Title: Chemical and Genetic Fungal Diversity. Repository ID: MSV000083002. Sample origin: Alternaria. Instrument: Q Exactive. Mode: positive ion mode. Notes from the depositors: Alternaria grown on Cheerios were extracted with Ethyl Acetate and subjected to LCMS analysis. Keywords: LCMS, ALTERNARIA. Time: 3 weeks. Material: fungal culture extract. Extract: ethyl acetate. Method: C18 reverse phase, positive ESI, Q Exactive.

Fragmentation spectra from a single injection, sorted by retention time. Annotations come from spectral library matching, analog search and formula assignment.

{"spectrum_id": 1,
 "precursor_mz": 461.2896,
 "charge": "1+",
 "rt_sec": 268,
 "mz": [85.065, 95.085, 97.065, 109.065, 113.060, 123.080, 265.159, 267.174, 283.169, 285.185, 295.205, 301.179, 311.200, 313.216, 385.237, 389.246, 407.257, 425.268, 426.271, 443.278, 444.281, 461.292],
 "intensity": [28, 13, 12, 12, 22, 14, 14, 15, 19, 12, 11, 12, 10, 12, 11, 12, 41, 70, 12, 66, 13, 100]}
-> Ion formula C27H41O6+; adduct and structure open. (p = 1.00).
Peak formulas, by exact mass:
461.292 = precursor
443.278 = C27H39O5+ loss of H2O
425.268 = C27H37O4+ loss of 2 H2O
407.257 = C27H35O3+ loss of 3 H2O
389.246 = C27H33O2+ loss of H8O4
385.237 = C24H33O4+ loss of C3H8O2
313.216 = C21H29O2+ loss of C6H12O4
311.200 = C21H27O2+ loss of C6H14O4
301.179 = C19H25O3+ loss of C8H16O3
295.205 = C21H27O+ loss of C6H14O5
285.185 = C19H25O2+ loss of C8H16O4
283.169 = C19H23O2+ loss of C8H18O4
267.174 = C19H23O+ loss of C8H18O5
123.080 = C8H11O+
113.060 = C6H9O2+
109.065 = C7H9O+
97.065 = C6H9O+
95.085 = C7H11+
85.065 = C5H9O+

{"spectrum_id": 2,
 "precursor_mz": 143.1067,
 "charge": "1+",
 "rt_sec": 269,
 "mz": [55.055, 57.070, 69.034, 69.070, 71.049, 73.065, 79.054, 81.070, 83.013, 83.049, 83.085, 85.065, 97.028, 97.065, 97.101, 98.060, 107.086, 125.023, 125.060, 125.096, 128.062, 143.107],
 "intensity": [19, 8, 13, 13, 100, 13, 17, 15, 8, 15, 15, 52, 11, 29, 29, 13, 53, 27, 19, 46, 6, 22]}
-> Ion formula C8H15O2+; adduct and structure open. (p = 1.00).
Peak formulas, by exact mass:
143.107 = precursor
125.096 = C8H13O+ loss of H2O
107.086 = C8H11+ loss of 2 H2O
97.101 = C7H13+ loss of CH2O2
97.065 = C6H9O+ loss of C2H6O
85.065 = C5H9O+ loss of C3H6O
83.085 = C6H11+ loss of C2H4O2
83.049 = C5H7O+ loss of C3H8O
81.070 = C6H9+ loss of C2H6O2
79.054 = C6H7+ loss of C2H8O2
73.065 = C4H9O+ loss of C4H6O
71.049 = C4H7O+ loss of C4H8O
69.070 = C5H9+ loss of C3H6O2
69.034 = C4H5O+ loss of C4H10O
57.070 = C4H9+ loss of C4H6O2
55.055 = C4H7+ loss of C4H8O2

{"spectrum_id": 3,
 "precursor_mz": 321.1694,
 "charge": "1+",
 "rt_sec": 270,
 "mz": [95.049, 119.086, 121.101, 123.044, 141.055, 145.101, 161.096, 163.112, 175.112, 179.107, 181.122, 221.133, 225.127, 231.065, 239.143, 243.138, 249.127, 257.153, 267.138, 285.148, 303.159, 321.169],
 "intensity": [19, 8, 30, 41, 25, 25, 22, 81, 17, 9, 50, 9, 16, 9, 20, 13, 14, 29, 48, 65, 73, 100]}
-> Ion C18H25O5+, likely [M+H]+ of C18H24O5; structure open. (p = 0.97).
Possible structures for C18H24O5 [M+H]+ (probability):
CC12CCC3C(CCC4(O)C(O)C(=O)C=CC34O)C1CCC2=O (0.04)
Tricycloalternarene L, CC(CCC(=O)O)C1=CCC2(C)OC3=C(CC12)C(=O)CCC3O (0.03)
Tricycloalternarene a, CC(CCC(=O)O)C1=CCC2(C)OC3=C(CC12)C(=O)C(O)CC3 (0.03)
other (0.90)
Peak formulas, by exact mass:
321.169 = precursor
303.159 = C18H23O4+ loss of H2O
285.148 = C18H21O3+ loss of 2 H2O
267.138 = C18H19O2+ loss of 3 H2O
257.153 = C17H21O2+ loss of CH2O2 + H2O
249.127 = C18H17O+ loss of H8O4
243.138 = C16H19O2+ loss of C2H6O3
239.143 = C17H19O+ loss of CH6O4
225.127 = C16H17O+ loss of C2H8O4
221.133 = C17H17+ loss of CH8O5
181.122 = C11H17O2+ loss of C7H8O3
179.107 = C11H15O2+ loss of C7H10O3
175.112 = C12H15O+ loss of C6H10O4
163.112 = C11H15O+ loss of C7H10O4
161.096 = C11H13O+ loss of C7H12O4
145.101 = C11H13+ loss of C7H12O5
141.055 = C7H9O3+ loss of C11H16O2
123.044 = C7H7O2+ loss of C11H18O3
119.086 = C9H11+
95.049 = C6H7O+

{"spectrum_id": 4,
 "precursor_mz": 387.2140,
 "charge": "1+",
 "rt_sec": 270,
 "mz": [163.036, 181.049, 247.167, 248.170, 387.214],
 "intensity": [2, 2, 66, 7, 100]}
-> Ion C21H32NaO5+, likely [M+Na]+ of C21H32O5; structure open. (p = 0.98).
Possible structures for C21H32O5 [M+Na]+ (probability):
Talarolutin B, CC1CC(=O)C2=C(O1)OC1(C)CCC3C(C)(C)C(O)CC(O)C3(C)C1C2 (0.22)
Tricycloalternarene 6a, CC(CCC(O)C(C)(C)O)C1=CCC2(C)OC3=C(CC12)C(=O)CCC3O (0.11)
Tricycloalternarene E, CC(CO)CCCC(C)C1=CCC2(C)OC3=C(CC12O)C(=O)C(O)CC3 (0.11)
Tricycloalternarene 6b, CC(CCC(O)C(C)(C)O)C1=CCC2(C)OC3=C(CC12)C(=O)C(O)CC3 (0.08)
other (0.48)
Peak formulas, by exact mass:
387.214 = precursor
247.167 = C14H24NaO2+ loss of C7H8O3

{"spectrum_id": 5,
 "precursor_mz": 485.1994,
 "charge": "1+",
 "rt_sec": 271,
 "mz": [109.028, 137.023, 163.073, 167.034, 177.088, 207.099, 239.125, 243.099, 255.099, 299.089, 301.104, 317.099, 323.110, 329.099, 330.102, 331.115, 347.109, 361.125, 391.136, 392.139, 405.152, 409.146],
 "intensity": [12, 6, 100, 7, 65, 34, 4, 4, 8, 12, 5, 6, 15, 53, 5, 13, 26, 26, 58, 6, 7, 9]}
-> No annotation.

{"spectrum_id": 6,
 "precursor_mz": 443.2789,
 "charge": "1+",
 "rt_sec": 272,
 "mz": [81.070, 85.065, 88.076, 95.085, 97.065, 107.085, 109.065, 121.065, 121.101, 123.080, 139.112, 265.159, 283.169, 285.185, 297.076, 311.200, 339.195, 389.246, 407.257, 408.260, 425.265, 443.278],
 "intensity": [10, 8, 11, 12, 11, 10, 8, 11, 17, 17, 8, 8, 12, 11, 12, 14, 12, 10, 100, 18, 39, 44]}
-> Ion formula C27H39O5+; adduct and structure open. (p = 1.00).
Peak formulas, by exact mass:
443.278 = precursor
407.257 = C27H35O3+ loss of 2 H2O
389.246 = C27H33O2+ loss of 3 H2O
339.195 = C22H27O3+ loss of C5H12O2
311.200 = C21H27O2+ loss of C6H12O3
285.185 = C19H25O2+ loss of C8H14O3
283.169 = C19H23O2+ loss of C8H16O3
265.159 = C19H21O+ loss of C8H18O4
139.112 = C9H15O+
123.080 = C8H11O+
121.065 = C8H9O+
109.065 = C7H9O+
107.085 = C8H11+
97.065 = C6H9O+
95.085 = C7H11+
85.065 = C5H9O+
81.070 = C6H9+

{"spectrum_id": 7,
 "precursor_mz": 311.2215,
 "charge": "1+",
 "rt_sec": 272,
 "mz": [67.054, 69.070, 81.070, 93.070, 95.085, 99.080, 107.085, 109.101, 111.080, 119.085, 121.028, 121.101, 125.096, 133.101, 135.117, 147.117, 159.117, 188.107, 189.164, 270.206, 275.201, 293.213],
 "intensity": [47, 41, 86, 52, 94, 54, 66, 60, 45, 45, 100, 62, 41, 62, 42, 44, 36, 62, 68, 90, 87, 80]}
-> Ion formula C18H31O4+; adduct and structure open. (p = 1.00).
Peak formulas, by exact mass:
275.201 = C18H27O2+ loss of 2 H2O
189.164 = C14H21+ loss of C4H10O4
159.117 = C12H15+ loss of C6H16O4
147.117 = C11H15+ loss of C7H16O4
135.117 = C10H15+ loss of C8H16O4
133.101 = C10H13+ loss of C8H18O4
125.096 = C8H13O+ loss of C10H18O3
121.028 = C7H5O2+ loss of C11H26O2
119.085 = C9H11+ loss of C9H20O4
111.080 = C7H11O+
109.101 = C8H13+
107.085 = C8H11+
99.080 = C6H11O+
95.085 = C7H11+
93.070 = C7H9+
81.070 = C6H9+
69.070 = C5H9+
67.054 = C5H7+

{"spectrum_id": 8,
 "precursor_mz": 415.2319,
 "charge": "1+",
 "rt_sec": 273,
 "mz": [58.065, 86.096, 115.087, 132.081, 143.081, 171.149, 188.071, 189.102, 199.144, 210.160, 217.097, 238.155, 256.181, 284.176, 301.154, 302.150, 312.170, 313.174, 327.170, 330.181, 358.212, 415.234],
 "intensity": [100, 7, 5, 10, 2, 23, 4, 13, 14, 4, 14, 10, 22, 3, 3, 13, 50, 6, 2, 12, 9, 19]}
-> [M+H]+, C22H30N4O4, CC(C)CC1NC(=O)C(C)N(C)C(=O)CNC(=O)C(=Cc2ccccc2)N(C)C1=O, Tentoxin [level 2] A positional isomer or stereoisomer could give the same spectrum. Compound class: Organic acids and derivatives / Carboxylic acids and derivatives.
Peak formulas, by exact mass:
415.234 = precursor
358.212 = C20H28N3O3+ loss of C2H3NO
330.181 = C18H24N3O3+ loss of C4H7NO
327.170 = C19H23N2O3+ loss of C3H8N2O
312.170 = C18H22N3O2+ loss of C4H9NO2
302.150 = C16H20N3O3+ loss of C6H11NO
301.154 = C17H21N2O3+ loss of C5H10N2O
284.176 = C17H22N3O+ loss of C5H9NO3
256.181 = C16H22N3+ loss of C6H9NO4
238.155 = C12H20N3O2+ loss of C10H11NO2
217.097 = C12H13N2O2+ loss of C10H18N2O2
210.160 = C11H20N3O+
199.144 = C10H19N2O2+
189.102 = C11H13N2O+
188.071 = C11H10NO2+
171.149 = C9H19N2O+
143.081 = C6H11N2O2+
132.081 = C9H10N+
115.087 = C5H11N2O+
86.096 = C5H12N+
58.065 = C3H8N+

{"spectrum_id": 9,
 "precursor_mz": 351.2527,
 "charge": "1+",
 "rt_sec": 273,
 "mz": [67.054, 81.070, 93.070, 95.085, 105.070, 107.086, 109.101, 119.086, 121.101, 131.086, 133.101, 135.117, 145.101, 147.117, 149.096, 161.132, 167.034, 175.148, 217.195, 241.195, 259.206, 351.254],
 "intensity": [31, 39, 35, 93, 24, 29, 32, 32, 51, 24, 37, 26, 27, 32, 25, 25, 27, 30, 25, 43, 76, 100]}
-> Ion formula C21H35O4+; adduct and structure open. (p = 1.00).
Peak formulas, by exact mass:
351.254 = precursor
259.206 = C18H27O+ loss of C3H8O3
241.195 = C18H25+ loss of C3H10O4
217.195 = C16H25+ loss of C5H10O4
175.148 = C13H19+ loss of C8H16O4
167.034 = C8H7O4+ loss of C13H28
161.132 = C12H17+ loss of C9H18O4
149.096 = C10H13O+
147.117 = C11H15+
145.101 = C11H13+
135.117 = C10H15+
133.101 = C10H13+
131.086 = C10H11+
119.086 = C9H11+
109.101 = C8H13+
107.086 = C8H11+
105.070 = C8H9+
95.085 = C7H11+
93.070 = C7H9+
81.070 = C6H9+
67.054 = C5H7+

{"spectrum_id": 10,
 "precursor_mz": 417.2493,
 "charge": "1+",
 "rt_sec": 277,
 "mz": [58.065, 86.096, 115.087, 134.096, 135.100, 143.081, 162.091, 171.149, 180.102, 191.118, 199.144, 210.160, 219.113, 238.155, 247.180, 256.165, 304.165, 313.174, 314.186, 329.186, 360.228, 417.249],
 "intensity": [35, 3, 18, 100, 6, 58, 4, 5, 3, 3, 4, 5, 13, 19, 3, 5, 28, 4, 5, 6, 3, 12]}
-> Ion C22H33N4O4+, likely [M+H]+ of C22H32N4O4; structure open. Class: Carboxylic acids and derivatives. (p = 1.00).
Possible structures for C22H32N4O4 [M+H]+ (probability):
CC(C)CC1N=C(O)C(C)N(C)C(=O)CN=C(O)C(Cc2ccccc2)N(C)C1=O (0.14)
CC(C)CC1NC(=O)C(Cc2ccccc2)N(C)C(=O)CNC(=O)C(C)N(C)C1=O (in silico) (0.03)
other (0.83)
Peak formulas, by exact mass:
417.249 = precursor
329.186 = C19H25N2O3+ loss of C3H8N2O
314.186 = C18H24N3O2+ loss of C4H9NO2
304.165 = C16H22N3O3+ loss of C6H11NO
256.165 = C12H22N3O3+ loss of C10H11NO
238.155 = C12H20N3O2+ loss of C10H13NO2
219.113 = C12H15N2O2+ loss of C10H18N2O2
210.160 = C11H20N3O+
171.149 = C9H19N2O+
162.091 = C10H12NO+
143.081 = C6H11N2O2+
134.096 = C9H12N+
115.087 = C5H11N2O+
58.065 = C3H8N+

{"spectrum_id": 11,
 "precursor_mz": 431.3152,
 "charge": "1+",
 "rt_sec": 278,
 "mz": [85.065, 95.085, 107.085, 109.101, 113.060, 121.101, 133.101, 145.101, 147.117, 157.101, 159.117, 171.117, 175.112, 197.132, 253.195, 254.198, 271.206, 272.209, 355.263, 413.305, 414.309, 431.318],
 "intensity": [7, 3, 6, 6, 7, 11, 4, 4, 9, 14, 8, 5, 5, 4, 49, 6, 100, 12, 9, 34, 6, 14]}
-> Ion formula C27H43O4+; adduct and structure open. Class: Steroids and steroid derivatives. (p = 1.00).
Peak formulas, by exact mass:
431.318 = precursor
413.305 = C27H41O3+ loss of H2O
355.263 = C24H35O2+ loss of C3H8O2
271.206 = C19H27O+ loss of C8H16O3
253.195 = C19H25+ loss of C8H18O4
175.112 = C12H15O+
171.117 = C13H15+
159.117 = C12H15+
157.101 = C12H13+
147.117 = C11H15+
145.101 = C11H13+
133.101 = C10H13+
113.060 = C6H9O2+
109.101 = C8H13+
107.085 = C8H11+
85.065 = C5H9O+

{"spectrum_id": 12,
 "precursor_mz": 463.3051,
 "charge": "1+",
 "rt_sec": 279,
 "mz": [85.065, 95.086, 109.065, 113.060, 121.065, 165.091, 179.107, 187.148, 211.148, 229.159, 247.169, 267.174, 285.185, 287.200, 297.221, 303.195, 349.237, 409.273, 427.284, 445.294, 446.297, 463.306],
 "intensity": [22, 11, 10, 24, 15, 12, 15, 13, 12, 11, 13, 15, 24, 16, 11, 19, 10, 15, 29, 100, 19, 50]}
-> Ion formula C27H43O6+; adduct and structure open. Class: Steroids and steroid derivatives. (p = 1.00).
Peak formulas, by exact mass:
463.306 = precursor
445.294 = C27H41O5+ loss of H2O
427.284 = C27H39O4+ loss of 2 H2O
409.273 = C27H37O3+ loss of 3 H2O
349.237 = C21H33O4+ loss of C6H10O2
303.195 = C19H27O3+ loss of C8H16O3
297.221 = C21H29O+ loss of C6H14O5
287.200 = C19H27O2+ loss of C8H16O4
285.185 = C19H25O2+ loss of C8H18O4
247.169 = C16H23O2+
229.159 = C16H21O+
211.148 = C16H19+
187.148 = C14H19+
179.107 = C11H15O2+
165.091 = C10H13O2+
121.065 = C8H9O+
113.060 = C6H9O2+
109.065 = C7H9O+
95.086 = C7H11+
85.065 = C5H9O+

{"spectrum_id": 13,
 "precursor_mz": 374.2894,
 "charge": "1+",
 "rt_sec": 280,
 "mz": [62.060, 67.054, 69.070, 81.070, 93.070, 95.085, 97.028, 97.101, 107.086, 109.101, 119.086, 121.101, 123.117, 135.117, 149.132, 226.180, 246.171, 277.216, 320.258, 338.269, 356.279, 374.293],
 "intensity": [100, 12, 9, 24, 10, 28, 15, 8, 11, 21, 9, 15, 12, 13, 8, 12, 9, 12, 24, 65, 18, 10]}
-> Ion C20H40NO5+, likely [M+H]+ of C20H39NO5; structure open. (p = 0.95).
Peak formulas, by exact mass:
374.293 = precursor
356.279 = C20H38NO4+ loss of H2O
338.269 = C20H36NO3+ loss of 2 H2O
320.258 = C20H34NO2+ loss of 3 H2O
277.216 = C18H29O2+ loss of C2H11NO3
226.180 = C13H24NO2+ loss of C7H16O3
149.132 = C11H17+
135.117 = C10H15+
123.117 = C9H15+
119.086 = C9H11+
109.101 = C8H13+
107.086 = C8H11+
97.101 = C7H13+
97.028 = C5H5O2+
95.085 = C7H11+
93.070 = C7H9+
81.070 = C6H9+
69.070 = C5H9+
67.054 = C5H7+
62.060 = C2H8NO+

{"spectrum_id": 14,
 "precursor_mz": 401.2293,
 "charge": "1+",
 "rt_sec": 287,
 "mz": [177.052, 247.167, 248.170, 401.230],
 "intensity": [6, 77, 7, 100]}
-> Ion C22H34NaO5+, likely [M+Na]+ of C22H34O5; structure open. Class: Prenol lipids. (p = 1.00).
Possible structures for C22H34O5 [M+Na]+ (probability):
Tricycloalternarene 7b, COC1CCC2=C(CC3C(C(C)CCC(O)C(C)(C)O)=CCC3(C)O2)C1=O (0.09)
Tricycloalternarene 7a, COC1CCC(=O)C2=C1OC1(C)CC=C(C(C)CCC(O)C(C)(C)O)C1C2 (0.07)
other (0.84)
Peak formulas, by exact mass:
401.230 = precursor
247.167 = C14H24NaO2+ loss of C8H10O3
177.052 = C8H10NaO3+

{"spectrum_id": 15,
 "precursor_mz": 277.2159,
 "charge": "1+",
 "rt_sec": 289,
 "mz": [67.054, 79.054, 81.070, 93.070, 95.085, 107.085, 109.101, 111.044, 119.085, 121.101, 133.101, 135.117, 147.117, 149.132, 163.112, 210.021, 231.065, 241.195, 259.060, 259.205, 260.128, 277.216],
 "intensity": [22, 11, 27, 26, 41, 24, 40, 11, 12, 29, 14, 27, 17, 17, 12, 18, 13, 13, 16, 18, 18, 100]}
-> Ion formula C18H29O2+; adduct and structure open. (p = 1.00).
Peak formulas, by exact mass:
277.216 = precursor
259.205 = C18H27O+ loss of H2O
241.195 = C18H25+ loss of 2 H2O
163.112 = C11H15O+ loss of C7H14O
149.132 = C11H17+ loss of C7H12O2
147.117 = C11H15+ loss of C7H14O2
135.117 = C10H15+ loss of C8H14O2
133.101 = C10H13+ loss of C8H16O2
119.085 = C9H11+ loss of C9H18O2
111.044 = C6H7O2+ loss of C12H22
109.101 = C8H13+ loss of C10H16O2
107.085 = C8H11+ loss of C10H18O2
95.085 = C7H11+ loss of C11H18O2
93.070 = C7H9+ loss of C11H20O2
81.070 = C6H9+ loss of C12H20O2
79.054 = C6H7+ loss of C12H22O2
67.054 = C5H7+

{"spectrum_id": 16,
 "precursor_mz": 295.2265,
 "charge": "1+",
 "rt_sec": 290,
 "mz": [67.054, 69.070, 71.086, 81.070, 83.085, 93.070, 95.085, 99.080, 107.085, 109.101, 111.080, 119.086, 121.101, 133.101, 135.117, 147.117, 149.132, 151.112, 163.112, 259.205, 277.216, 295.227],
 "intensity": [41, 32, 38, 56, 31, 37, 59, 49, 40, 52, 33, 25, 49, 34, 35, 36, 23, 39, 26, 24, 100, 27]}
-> Ion formula C18H31O3+; adduct and structure open. (p = 1.00).
Peak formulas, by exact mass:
295.227 = precursor
277.216 = C18H29O2+ loss of H2O
259.205 = C18H27O+ loss of 2 H2O
163.112 = C11H15O+ loss of C7H16O2
151.112 = C10H15O+ loss of C8H16O2
149.132 = C11H17+ loss of C7H14O3
147.117 = C11H15+ loss of C7H16O3
135.117 = C10H15+ loss of C8H16O3
133.101 = C10H13+ loss of C8H18O3
119.086 = C9H11+ loss of C9H20O3
111.080 = C7H11O+ loss of C11H20O2
109.101 = C8H13+ loss of C10H18O3
107.085 = C8H11+ loss of C10H20O3
99.080 = C6H11O+ loss of C12H20O2
95.085 = C7H11+
93.070 = C7H9+
83.085 = C6H11+
81.070 = C6H9+
71.086 = C5H11+
69.070 = C5H9+
67.054 = C5H7+

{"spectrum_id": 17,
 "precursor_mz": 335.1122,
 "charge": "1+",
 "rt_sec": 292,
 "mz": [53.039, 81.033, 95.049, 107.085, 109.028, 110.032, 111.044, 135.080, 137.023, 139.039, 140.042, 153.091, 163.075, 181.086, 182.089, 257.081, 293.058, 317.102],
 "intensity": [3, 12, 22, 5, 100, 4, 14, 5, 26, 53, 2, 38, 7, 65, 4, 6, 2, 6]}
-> Ion formula C17H19O7+; adduct and structure open. (p = 0.93).
Peak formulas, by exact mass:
317.102 = C17H17O6+ loss of H2O
257.081 = C15H13O4+ loss of C2H6O3
181.086 = C10H13O3+ loss of C7H6O4
163.075 = C10H11O2+ loss of C7H8O5
153.091 = C9H13O2+ loss of C8H6O5
139.039 = C7H7O3+ loss of C10H12O4
137.023 = C7H5O3+ loss of C10H14O4
135.080 = C9H11O+
111.044 = C6H7O2+
109.028 = C6H5O2+
107.085 = C8H11+
95.049 = C6H7O+
81.033 = C5H5O+

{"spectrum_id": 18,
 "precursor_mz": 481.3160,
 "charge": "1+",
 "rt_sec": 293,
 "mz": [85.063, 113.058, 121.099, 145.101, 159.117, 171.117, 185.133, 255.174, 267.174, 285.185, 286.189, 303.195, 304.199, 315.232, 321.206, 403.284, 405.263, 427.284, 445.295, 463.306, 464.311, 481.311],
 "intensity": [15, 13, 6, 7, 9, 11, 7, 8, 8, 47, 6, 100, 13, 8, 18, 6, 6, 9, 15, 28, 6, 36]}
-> Ion C27H45O7+, likely [M+H]+ of C27H44O7; structure open. Class: Steroids and steroid derivatives. (p = 0.90).
Peak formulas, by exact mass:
481.311 = precursor
463.306 = C27H43O6+ loss of H2O
445.295 = C27H41O5+ loss of 2 H2O
427.284 = C27H39O4+ loss of 3 H2O
405.263 = C24H37O5+ loss of C3H8O2
403.284 = C25H39O4+ loss of C2H6O3
321.206 = C19H29O4+ loss of C8H16O3
315.232 = C21H31O2+ loss of C6H14O5
303.195 = C19H27O3+ loss of C8H18O4
255.174 = C18H23O+
185.133 = C14H17+
171.117 = C13H15+
159.117 = C12H15+
145.101 = C11H13+

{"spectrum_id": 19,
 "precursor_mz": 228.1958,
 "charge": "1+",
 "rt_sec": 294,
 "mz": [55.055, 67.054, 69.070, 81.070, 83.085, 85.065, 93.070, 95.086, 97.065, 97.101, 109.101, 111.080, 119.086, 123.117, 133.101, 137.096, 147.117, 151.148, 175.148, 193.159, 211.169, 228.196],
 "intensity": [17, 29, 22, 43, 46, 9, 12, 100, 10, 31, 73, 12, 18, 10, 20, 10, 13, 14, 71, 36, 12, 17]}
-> Ion formula C13H26NO2+; adduct and structure open. Class: Fatty Acyls. (p = 1.00).
Peak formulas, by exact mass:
228.196 = precursor
211.169 = C13H23O2+ loss of NH3
193.159 = C13H21O+ loss of H2O + NH3
175.148 = C13H19+ loss of 2 H2O + NH3
151.148 = C11H19+ loss of C2H7NO2
147.117 = C11H15+ loss of C2H11NO2
133.101 = C10H13+ loss of C3H13NO2
123.117 = C9H15+ loss of C4H11NO2
119.086 = C9H11+ loss of C4H15NO2
111.080 = C7H11O+ loss of C6H15NO
109.101 = C8H13+ loss of C5H13NO2
97.101 = C7H13+ loss of C6H13NO2
97.065 = C6H9O+ loss of C7H17NO
95.086 = C7H11+ loss of C6H15NO2
93.070 = C7H9+ loss of C6H17NO2
85.065 = C5H9O+ loss of C8H17NO
83.085 = C6H11+ loss of C7H15NO2
81.070 = C6H9+ loss of C7H17NO2
69.070 = C5H9+ loss of C8H17NO2
67.054 = C5H7+ loss of C8H19NO2
55.055 = C4H7+ loss of C9H19NO2

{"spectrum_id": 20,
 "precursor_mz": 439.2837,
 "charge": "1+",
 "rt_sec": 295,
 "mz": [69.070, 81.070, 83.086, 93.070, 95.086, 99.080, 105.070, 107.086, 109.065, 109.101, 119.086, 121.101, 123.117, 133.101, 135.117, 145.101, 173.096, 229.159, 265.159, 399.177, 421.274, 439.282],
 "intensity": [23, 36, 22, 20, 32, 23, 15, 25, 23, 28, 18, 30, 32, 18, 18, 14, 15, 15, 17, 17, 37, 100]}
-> Ion formula C28H39O4+; adduct and structure open. (p = 0.99).
Peak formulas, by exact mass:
439.282 = precursor
421.274 = C28H37O3+ loss of H2O
265.159 = C19H21O+ loss of C9H18O3
229.159 = C16H21O+
173.096 = C12H13O+
145.101 = C11H13+
135.117 = C10H15+
133.101 = C10H13+
123.117 = C9H15+
119.086 = C9H11+
109.101 = C8H13+
109.065 = C7H9O+
107.086 = C8H11+
105.070 = C8H9+
99.080 = C6H11O+
95.086 = C7H11+
93.070 = C7H9+
83.086 = C6H11+
81.070 = C6H9+
69.070 = C5H9+

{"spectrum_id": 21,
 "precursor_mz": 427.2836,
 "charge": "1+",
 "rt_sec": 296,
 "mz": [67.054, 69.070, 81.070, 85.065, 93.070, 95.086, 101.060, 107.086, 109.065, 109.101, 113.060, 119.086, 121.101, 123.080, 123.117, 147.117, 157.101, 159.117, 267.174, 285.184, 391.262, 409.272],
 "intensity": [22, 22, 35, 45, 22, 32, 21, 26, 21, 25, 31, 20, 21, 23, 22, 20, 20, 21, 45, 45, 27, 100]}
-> Unknown.

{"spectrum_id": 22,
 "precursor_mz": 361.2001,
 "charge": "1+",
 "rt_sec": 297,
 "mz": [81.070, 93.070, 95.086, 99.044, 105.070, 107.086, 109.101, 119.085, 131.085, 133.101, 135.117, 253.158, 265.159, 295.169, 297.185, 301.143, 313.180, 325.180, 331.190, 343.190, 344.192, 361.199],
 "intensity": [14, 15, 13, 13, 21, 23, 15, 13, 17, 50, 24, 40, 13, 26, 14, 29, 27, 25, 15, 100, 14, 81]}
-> Ion formula C21H29O5+; adduct and structure open. (p = 0.98).
Peak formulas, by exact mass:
361.199 = precursor
343.190 = C21H27O4+ loss of H2O
331.190 = C20H27O4+ loss of CH2O
325.180 = C21H25O3+ loss of 2 H2O
313.180 = C20H25O3+ loss of CH4O2
301.143 = C18H21O4+ loss of C3H8O
297.185 = C20H25O2+ loss of CH2O2 + H2O
295.169 = C20H23O2+ loss of CH6O3
265.159 = C19H21O+ loss of C2H8O4
253.158 = C18H21O+ loss of C3H8O4
135.117 = C10H15+
133.101 = C10H13+
131.085 = C10H11+
119.085 = C9H11+
109.101 = C8H13+
107.086 = C8H11+
105.070 = C8H9+
99.044 = C5H7O2+
95.086 = C7H11+
93.070 = C7H9+
81.070 = C6H9+

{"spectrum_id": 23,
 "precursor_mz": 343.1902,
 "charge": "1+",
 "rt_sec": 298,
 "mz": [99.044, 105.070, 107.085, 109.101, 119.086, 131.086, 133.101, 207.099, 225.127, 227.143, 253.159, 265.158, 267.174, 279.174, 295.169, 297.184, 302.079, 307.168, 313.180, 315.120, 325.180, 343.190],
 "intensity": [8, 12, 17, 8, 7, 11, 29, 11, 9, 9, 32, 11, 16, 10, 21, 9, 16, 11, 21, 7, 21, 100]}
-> Ion formula C21H27O4+; adduct and structure open. (p = 0.99).
Peak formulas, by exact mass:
343.190 = precursor
325.180 = C21H25O3+ loss of H2O
313.180 = C20H25O3+ loss of CH2O
307.168 = C21H23O2+ loss of 2 H2O
297.184 = C20H25O2+ loss of CH2O2
295.169 = C20H23O2+ loss of CH4O2
279.174 = C20H23O+ loss of CH2O2 + H2O
267.174 = C19H23O+ loss of C2H4O3
265.158 = C19H21O+ loss of C2H6O3
253.159 = C18H21O+ loss of C3H6O3
227.143 = C16H19O+ loss of C5H8O3
225.127 = C16H17O+ loss of C5H10O3
133.101 = C10H13+
131.086 = C10H11+
119.086 = C9H11+
109.101 = C8H13+
107.085 = C8H11+
105.070 = C8H9+
99.044 = C5H7O2+

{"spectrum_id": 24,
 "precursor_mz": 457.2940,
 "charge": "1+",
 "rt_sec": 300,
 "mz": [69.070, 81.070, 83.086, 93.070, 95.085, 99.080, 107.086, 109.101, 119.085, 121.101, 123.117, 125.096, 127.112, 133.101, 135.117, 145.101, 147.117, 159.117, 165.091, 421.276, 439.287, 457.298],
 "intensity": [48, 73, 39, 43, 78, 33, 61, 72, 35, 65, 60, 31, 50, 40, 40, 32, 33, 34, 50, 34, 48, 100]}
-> Unassigned.

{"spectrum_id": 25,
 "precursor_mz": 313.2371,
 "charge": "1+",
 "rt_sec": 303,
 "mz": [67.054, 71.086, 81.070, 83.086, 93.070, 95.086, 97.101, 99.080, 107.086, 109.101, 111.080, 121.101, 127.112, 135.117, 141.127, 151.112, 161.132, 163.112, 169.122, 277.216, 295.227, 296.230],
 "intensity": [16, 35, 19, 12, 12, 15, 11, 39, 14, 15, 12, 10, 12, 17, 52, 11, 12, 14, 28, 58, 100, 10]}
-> Level 3: related to FA 18:2;O, with +O (+15.9949 Da). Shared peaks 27, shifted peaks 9. Formula C18H32O4, [M+H]+. Likely change: an extra oxygen (hydroxylated or oxidized form). The scaffold is a hypothesis.
Peak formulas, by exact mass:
295.227 = C18H31O3+ loss of H2O
277.216 = C18H29O2+ loss of 2 H2O
169.122 = C10H17O2+ loss of C8H16O2
163.112 = C11H15O+ loss of C7H18O3
161.132 = C12H17+ loss of C6H16O4
151.112 = C10H15O+ loss of C8H18O3
135.117 = C10H15+ loss of C8H18O4
127.112 = C8H15O+ loss of C10H18O3
111.080 = C7H11O+
109.101 = C8H13+
107.086 = C8H11+
99.080 = C6H11O+
97.101 = C7H13+
95.086 = C7H11+
93.070 = C7H9+
83.086 = C6H11+
81.070 = C6H9+
71.086 = C5H11+
67.054 = C5H7+
